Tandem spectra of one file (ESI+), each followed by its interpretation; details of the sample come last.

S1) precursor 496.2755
110.0688; 7
120.0797; 12 (C8H10N+)
129.1013; 13 (C6H13N2O+)
136.0745; 14 (C8H10NO+)
137.0762; 6
166.0611; 5
167.0825; 6
183.0776; 6
183.1487; 59
184.1503; 9
185.1647; 9
211.1435; 15
217.1347; 13
229.1546; 25 (C14H19N3+•)
230.1583; 23 (C9H20N5O2+)
231.1637; 6
238.1184; 8
244.1307; 7 (C15H18NO2+)
266.1147; 60 (C17H16NO2+)
286.1760; 17
328.2222; 8
351.2025; 100 (C22H27N2O2+)
352.2054; 19
376.2074; 13 (C21H30NO5+)
376.7110; 8
379.1970; 21
387.1967; 6
496.2812; 6
Identity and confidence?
Likely formula C23H37N5O7 ([M+H]+, ion C23H38N5O7+). Likely class: Polypeptides. Observed at 281 s.
Structure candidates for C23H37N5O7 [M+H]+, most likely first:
  CCC(C)C(NC(=O)C1CCCN1C(=O)CNC(=O)C1CCC(=O)N1)C(=O)NC(C(=O)O)C(C)C (in silico) (0.15)
  CC(C)CC(NC(=O)C1CCCN1C(=O)CNC(=O)C1CCC(=O)N1)C(=O)NC(C(=O)O)C(C)C (in silico) (0.04)
  not listed (0.81)

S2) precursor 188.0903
98.0578; 10
100.0738; 95 (C5H10NO+ (loss of C3H4O3))
101.0771; 6
102.0529; 4
110.0585; 62 (C6H8NO+ (loss of C2H6O3))
111.0426; 47 (C6H7O2+ (loss of C2H7NO2))
128.0690; 100 (C6H10NO2+ (loss of C2H4O2))
129.0726; 3
146.0798; 8 (C6H12NO3+ (loss of C2H2O))
170.0812; 6
Annotation?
Ion formula C8H14NO4+; adduct and structure open. Observed at 326 s.

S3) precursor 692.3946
128.0692; 1
144.0788; 1 (C10H10N+)
158.0801; 1
200.1027; 3
227.1381; 2
229.1563; 1 (C16H21O+)
232.1326; 2
250.1441; 3 (C17H18N2+•)
367.2456; 2
371.1965; 2 (C26H27O2+)
385.2573; 2
405.1989; 1
407.2185; 1 (C26H31O4+)
414.2017; 1
415.2603; 1
432.2141; 2 (C16H30N7O7+)
433.2167; 1
449.2391; 7
450.2409; 2
466.2639; 1
473.2758; 2 (C30H37N2O3+)
529.2351; 1 (C27H35N3O8+•)
546.2538; 1 (C28H38N2O9+•)
563.2800; 1 (C31H39N4O6+)
658.3467; 2 (C32H48N7O8+ (loss of CH6O))
659.3434; 1 (C33H49N5O9+•)
675.3549; 1
692.3972; 100 (C33H54N7O9+ (precursor))
Identity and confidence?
Tentative: prexenocoumacin A (C33H53N7O9, [M+H]+), CC(C)CCCC(=O)NC(CC(N)=O)C(=O)NC(CCCN=C(N)N)C(O)C(O)C(=O)NC(CC(C)C)C1Cc2cccc(O)c2C(=O)O1, or a close isomer. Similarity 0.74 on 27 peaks. Observed at 440 s.

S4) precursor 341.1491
105.0679; 54 (C8H9+)
106.0721; 4
109.0267; 3
122.0948; 10 (C8H12N+)
137.0221; 100 (C7H5O3+)
138.0248; 8
148.0764; 3
148.1107; 24 (C10H14N+)
149.1151; 4
192.0659; 14 (C13H8N2+•)
194.0464; 3
205.1336; 15
341.1489; 34 (C19H21N2O4+ (precursor))
What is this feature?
Likely formula C19H20N2O4 ([M+H]+, ion C19H21N2O4+). Likely class: Carboxylic acids and derivatives. Observed at 473 s.

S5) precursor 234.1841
95.0837; 12 (C7H11+)
103.0524; 11 (C8H7+)
105.0681; 100 (C8H9+)
106.0715; 8
122.0949; 7 (C8H12N+)
Annotation?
Ion formula C15H24NO+; adduct and structure open. Observed at 507 s.

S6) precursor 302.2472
103.0525; 6 (C8H7+)
105.0681; 100 (C8H9+)
106.0716; 8
122.0949; 17 (C8H12N+)
148.0746; 4 (C9H10NO+)
302.2476; 11 (C20H32NO+ (precursor))
What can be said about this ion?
Ion formula C20H32NO+; adduct and structure open. Likely class: Fatty Acyls. Observed at 665 s.

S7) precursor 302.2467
95.0839; 4
97.0621; 4
97.0998; 5 (C7H13+)
103.0515; 5
105.0681; 100 (C8H9+)
106.0716; 10
122.0942; 8
181.1578; 16 (C12H21O+)
198.1837; 3
302.2466; 19 (C20H32NO+ (precursor))
Annotation?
Ion formula C20H32NO+; adduct and structure open. Likely class: Fatty Acyls. Observed at 687 s.

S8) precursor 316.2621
103.0527; 3
105.0681; 100 (C8H9+)
106.0716; 9
122.0950; 24 (C8H12N+)
148.0744; 4 (C9H10NO+)
190.1224; 3
316.2630; 18 (C21H34NO+ (precursor))
What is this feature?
Ion formula C21H34NO+; adduct and structure open. Likely class: Fatty Acyls. Observed at 696 s.

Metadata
Sample origin: Xenorhabdus
Mass spectrometer: impact
Preparation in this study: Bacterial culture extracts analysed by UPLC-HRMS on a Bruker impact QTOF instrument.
Data set: Xenorhabdus Photorhabdus GoetheUni
Keywords: Xenorhabdus, Photorhabus
